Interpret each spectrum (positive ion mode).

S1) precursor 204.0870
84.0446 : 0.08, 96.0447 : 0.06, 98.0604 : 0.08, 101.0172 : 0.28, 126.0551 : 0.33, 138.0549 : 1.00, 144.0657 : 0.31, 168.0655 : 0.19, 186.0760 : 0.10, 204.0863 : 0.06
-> Ion formula C8H14NO5+; adduct and structure open. Class: Organooxygen compounds. (p = 1.00). RT = 0.9 min.
Fragment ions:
84.0446 C4H6NO+
96.0447 C5H6NO+
98.0604 C5H8NO+
126.0551 C6H8NO2+ loss of C2H6O3
138.0549 C7H8NO2+ loss of CH6O3
144.0657 C6H10NO3+ loss of C2H4O2
168.0655 C8H10NO3+ loss of 2 H2O
186.0760 C8H12NO4+ loss of H2O
204.0863 C8H14NO5+ precursor

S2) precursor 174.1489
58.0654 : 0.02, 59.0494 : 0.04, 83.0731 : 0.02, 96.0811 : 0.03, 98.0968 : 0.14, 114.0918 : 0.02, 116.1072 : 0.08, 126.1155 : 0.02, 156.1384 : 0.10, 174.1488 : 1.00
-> Ion formula C9H20NO2+; adduct and structure open. (p = 1.00). RT = 1.1 min.
Fragment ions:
58.0654 C3H8N+
59.0494 C3H7O+
96.0811 C6H10N+ loss of C3H10O2
98.0968 C6H12N+ loss of C3H8O2
114.0918 C6H12NO+ loss of C3H8O
116.1072 C6H14NO+ loss of C3H6O
156.1384 C9H18NO+ loss of H2O
174.1488 C9H20NO2+ precursor

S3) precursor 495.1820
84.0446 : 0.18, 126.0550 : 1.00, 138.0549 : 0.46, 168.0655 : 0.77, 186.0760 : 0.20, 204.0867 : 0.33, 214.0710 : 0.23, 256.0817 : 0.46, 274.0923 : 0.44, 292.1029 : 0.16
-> Ion formula C19H31N2O13+; adduct and structure open. Class: Organooxygen compounds. (p = 0.99). RT = 1.1 min.
Fragment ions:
84.0446 C4H6NO+
126.0550 C6H8NO2+
138.0549 C7H8NO2+
168.0655 C8H10NO3+
186.0760 C8H12NO4+
204.0867 C8H14NO5+
214.0710 C9H12NO5+
256.0817 C11H14NO6+
274.0923 C11H16NO7+
292.1029 C11H18NO8+

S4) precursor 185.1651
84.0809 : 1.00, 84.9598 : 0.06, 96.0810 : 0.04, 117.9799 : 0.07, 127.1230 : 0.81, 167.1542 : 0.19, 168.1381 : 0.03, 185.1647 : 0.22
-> Ion formula C10H21N2O+; adduct and structure open. (p = 0.98). RT = 0.8 min.
Fragment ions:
84.0809 C5H10N+
96.0810 C6H10N+ loss of C4H11NO
127.1230 C7H15N2+ loss of C3H6O
167.1542 C10H19N2+ loss of H2O
185.1647 C10H21N2O+ precursor

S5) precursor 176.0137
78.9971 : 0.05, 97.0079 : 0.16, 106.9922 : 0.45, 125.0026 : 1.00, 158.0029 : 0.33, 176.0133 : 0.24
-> No confident match or formula. RT = 0.7 min

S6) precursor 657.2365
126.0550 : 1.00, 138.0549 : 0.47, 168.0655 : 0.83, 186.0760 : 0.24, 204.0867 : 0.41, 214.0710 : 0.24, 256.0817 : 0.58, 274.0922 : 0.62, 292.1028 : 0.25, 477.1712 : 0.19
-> Ion formula C25H41N2O18+; adduct and structure open. Class: Organooxygen compounds. (p = 1.00). RT = 1.1 min.
Fragment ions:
126.0550 C6H8NO2+
138.0549 C7H8NO2+
168.0655 C8H10NO3+
186.0760 C8H12NO4+
204.0867 C8H14NO5+
214.0710 C9H12NO5+
256.0817 C11H14NO6+
274.0922 C11H16NO7+
292.1028 C11H18NO8+
477.1712 C19H29N2O12+

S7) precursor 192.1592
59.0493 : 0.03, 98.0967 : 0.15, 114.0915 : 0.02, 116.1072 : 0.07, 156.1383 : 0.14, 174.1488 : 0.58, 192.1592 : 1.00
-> Level 2: Triisopropanolamine | C9H21NO3 | [M+H]+ | CC(O)CN(CC(C)O)CC(C)O. RT = 1.1 min.
Fragment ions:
59.0493 C3H7O+
98.0967 C6H12N+ loss of C3H10O3
114.0915 C6H12NO+ loss of C3H10O2
116.1072 C6H14NO+ loss of C3H8O2
156.1383 C9H18NO+ loss of 2 H2O
174.1488 C9H20NO2+ loss of H2O
192.1592 C9H22NO3+ precursor

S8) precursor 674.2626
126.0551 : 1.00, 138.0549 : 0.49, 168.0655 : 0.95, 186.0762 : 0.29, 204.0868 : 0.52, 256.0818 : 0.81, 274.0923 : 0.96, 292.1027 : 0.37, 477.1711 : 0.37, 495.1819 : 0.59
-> Ion formula C25H44N3O18+; adduct and structure open. Class: Organooxygen compounds. (p = 1.00). RT = 1.2 min.
Fragment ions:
126.0551 C6H8NO2+
138.0549 C7H8NO2+
168.0655 C8H10NO3+
186.0762 C8H12NO4+
204.0868 C8H14NO5+
256.0818 C11H14NO6+
274.0923 C11H16NO7+
292.1027 C11H18NO8+
477.1711 C19H29N2O12+
495.1819 C19H31N2O13+

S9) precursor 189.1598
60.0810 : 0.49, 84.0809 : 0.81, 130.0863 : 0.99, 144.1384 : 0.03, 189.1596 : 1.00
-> Ion formula C9H21N2O2+; adduct and structure open. Class: Carboxylic acids and derivatives. (p = 1.00). RT = 0.8 min.
Fragment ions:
60.0810 C3H10N+
84.0809 C5H10N+
130.0863 C6H12NO2+ loss of C3H9N
189.1596 C9H21N2O2+ precursor

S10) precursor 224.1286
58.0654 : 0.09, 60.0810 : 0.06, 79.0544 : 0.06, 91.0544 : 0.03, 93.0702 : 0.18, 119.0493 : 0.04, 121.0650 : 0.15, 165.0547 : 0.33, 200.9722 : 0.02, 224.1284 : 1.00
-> Ion formula C12H18NO3+; adduct and structure open. (p = 1.00). RT = 0.1 min.
Candidates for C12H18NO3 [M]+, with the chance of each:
tyrosine betaine, C[N+](C)(C)C(Cc1ccc(O)cc1)C(=O)O, p=0.10
C[N+](C)(C)CC(OC(=O)O)c1ccccc1 (in silico), p=0.05
none of these, p=0.85
Fragment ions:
58.0654 C3H8N+
60.0810 C3H10N+
79.0544 C6H7+
91.0544 C7H7+
93.0702 C7H9+
119.0493 C8H7O+
121.0650 C8H9O+
165.0547 C9H9O3+ loss of C3H9N
224.1284 C12H18NO3+ precursor

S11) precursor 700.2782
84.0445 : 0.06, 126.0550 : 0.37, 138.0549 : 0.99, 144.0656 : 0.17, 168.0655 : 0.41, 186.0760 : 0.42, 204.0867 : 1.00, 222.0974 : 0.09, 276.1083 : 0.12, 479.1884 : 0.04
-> Likely formula C27H45N3O18 ([M+H]+, ion C27H46N3O18+). Class: Organooxygen compounds. (p = 0.99). RT = 1.1 min.
Candidates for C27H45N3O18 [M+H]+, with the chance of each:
CC(=O)NC1C(O)OC(CO)C(OC2OC(CO)C(OC3OC(CO)C(O)C(O)C3NC(C)=O)C(OC(C)C(=O)O)C2NC(C)=O)C1O, p=0.47
none of these, p=0.53
Fragment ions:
84.0445 C4H6NO+
126.0550 C6H8NO2+
138.0549 C7H8NO2+
144.0656 C6H10NO3+
168.0655 C8H10NO3+
186.0760 C8H12NO4+
204.0867 C8H14NO5+
222.0974 C8H16NO6+
276.1083 C11H18NO7+
479.1884 C19H31N2O12+

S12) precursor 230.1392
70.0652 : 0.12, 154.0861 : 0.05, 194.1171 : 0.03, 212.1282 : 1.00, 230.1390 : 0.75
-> Likely formula C11H19NO4 ([M+H]+, ion C11H20NO4+). (p = 0.89). RT = 1.0 min.
Fragment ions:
70.0652 C4H8N+
154.0861 C8H12NO2+ loss of C3H8O2
212.1282 C11H18NO3+ loss of H2O
230.1390 C11H20NO4+ precursor

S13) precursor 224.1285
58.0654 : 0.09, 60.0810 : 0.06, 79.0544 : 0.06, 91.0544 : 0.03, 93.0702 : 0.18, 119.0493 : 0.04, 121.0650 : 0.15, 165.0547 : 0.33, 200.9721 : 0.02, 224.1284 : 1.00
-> Ion formula C12H18NO3+; adduct and structure open. (p = 1.00). RT = 0.6 min.
Candidates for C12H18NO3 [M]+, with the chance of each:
tyrosine betaine, C[N+](C)(C)C(Cc1ccc(O)cc1)C(=O)O, p=0.10
C[N+](C)(C)CC(OC(=O)O)c1ccccc1 (in silico), p=0.05
none of these, p=0.85
Fragment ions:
58.0654 C3H8N+
60.0810 C3H10N+
79.0544 C6H7+
91.0544 C7H7+
93.0702 C7H9+
119.0493 C8H7O+
121.0650 C8H9O+
165.0547 C9H9O3+ loss of C3H9N
224.1284 C12H18NO3+ precursor

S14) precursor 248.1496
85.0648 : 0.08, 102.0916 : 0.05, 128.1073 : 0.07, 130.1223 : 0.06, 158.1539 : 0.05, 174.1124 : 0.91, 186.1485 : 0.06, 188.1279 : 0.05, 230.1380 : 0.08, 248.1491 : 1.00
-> Likely formula C11H21NO5 ([M+H]+, ion C11H22NO5+). (p = 0.72). RT = 1.1 min.
Fragment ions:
85.0648 C5H9O+
102.0916 C5H12NO+
128.1073 C7H14NO+
130.1223 C7H16NO+
158.1539 C9H20NO+ loss of C2H2O4
174.1124 C8H16NO3+ loss of C3H6O2
186.1485 C10H20NO2+ loss of CH2O3
188.1279 C9H18NO3+ loss of C2H4O2
230.1380 C11H20NO4+ loss of H2O
248.1491 C11H22NO5+ precursor

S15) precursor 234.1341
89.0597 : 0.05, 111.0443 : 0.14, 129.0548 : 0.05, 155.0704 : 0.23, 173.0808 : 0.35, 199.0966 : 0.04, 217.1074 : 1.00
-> Ion formula C10H20NO5+; adduct and structure open. (p = 1.00). RT = 0.6 min.
Fragment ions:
89.0597 C4H9O2+
111.0443 C6H7O2+
129.0548 C6H9O3+
155.0704 C8H11O3+ loss of C2H9NO2
173.0808 C8H13O4+ loss of C2H7NO
199.0966 C10H15O4+ loss of H2O + NH3
217.1074 C10H17O5+ loss of NH3

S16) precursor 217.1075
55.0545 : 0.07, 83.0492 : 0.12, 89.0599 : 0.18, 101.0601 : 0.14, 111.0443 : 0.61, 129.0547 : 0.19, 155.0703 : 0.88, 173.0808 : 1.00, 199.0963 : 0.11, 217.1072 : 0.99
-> Ion formula C10H17O5+; adduct and structure open. (p = 0.99). RT = 0.2 min.
Fragment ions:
55.0545 C4H7+
83.0492 C5H7O+
89.0599 C4H9O2+
101.0601 C5H9O2+
111.0443 C6H7O2+
129.0547 C6H9O3+ loss of C4H8O2
155.0703 C8H11O3+ loss of C2H6O2
173.0808 C8H13O4+ loss of C2H4O
199.0963 C10H15O4+ loss of H2O
217.1072 C10H17O5+ precursor

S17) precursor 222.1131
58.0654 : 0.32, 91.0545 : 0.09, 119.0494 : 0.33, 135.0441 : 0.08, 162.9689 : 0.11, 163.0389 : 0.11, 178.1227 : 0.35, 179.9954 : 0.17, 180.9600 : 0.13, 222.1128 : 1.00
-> Ion formula C12H16NO3+; adduct and structure open. (p = 1.00). RT = 0.7 min.
Fragment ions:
58.0654 C3H8N+
91.0545 C7H7+
119.0494 C8H7O+
135.0441 C8H7O2+ loss of C4H9NO
163.0389 C9H7O3+ loss of C3H9N
178.1227 C11H16NO+ loss of CO2
222.1128 C12H16NO3+ precursor

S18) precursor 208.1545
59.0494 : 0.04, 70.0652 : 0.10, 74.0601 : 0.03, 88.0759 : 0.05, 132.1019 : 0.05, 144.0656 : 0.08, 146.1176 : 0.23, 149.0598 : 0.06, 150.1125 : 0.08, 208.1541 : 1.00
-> Ion formula C9H22NO4+; adduct and structure open. (p = 0.93). RT = 1.1 min.
Fragment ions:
59.0494 C3H7O+
70.0652 C4H8N+
74.0601 C3H8NO+
88.0759 C4H10NO+
132.1019 C6H14NO2+ loss of C3H8O2
146.1176 C7H16NO2+ loss of C2H6O2
150.1125 C6H16NO3+ loss of C3H6O
208.1541 C9H22NO4+ precursor

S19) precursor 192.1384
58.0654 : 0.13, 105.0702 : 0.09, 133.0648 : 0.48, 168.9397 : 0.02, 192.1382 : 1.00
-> Ion formula C12H18NO+; adduct and structure open. (p = 0.91). RT = 0.1 min.
Candidates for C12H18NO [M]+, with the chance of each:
(4-acetylphenyl)methyl-trimethylazanium, CC(=O)c1ccc(C[N+](C)(C)C)cc1, p=0.30
none of these, p=0.70
Fragment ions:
58.0654 C3H8N+
105.0702 C8H9+ loss of C4H9NO
133.0648 C9H9O+ loss of C3H9N
192.1382 C12H18NO+ precursor

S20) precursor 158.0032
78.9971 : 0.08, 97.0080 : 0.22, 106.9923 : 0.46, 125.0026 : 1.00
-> No confident match or formula. RT = 0.6 min

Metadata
Study organism: Cyanobacteria
Instrument: Q Exactive
Preparation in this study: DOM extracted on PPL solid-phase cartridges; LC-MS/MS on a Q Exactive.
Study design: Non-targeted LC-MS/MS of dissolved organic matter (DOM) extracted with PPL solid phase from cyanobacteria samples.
Extract: PPL solid phase extraction
Material: dissolved organic matter PPL extract
Title: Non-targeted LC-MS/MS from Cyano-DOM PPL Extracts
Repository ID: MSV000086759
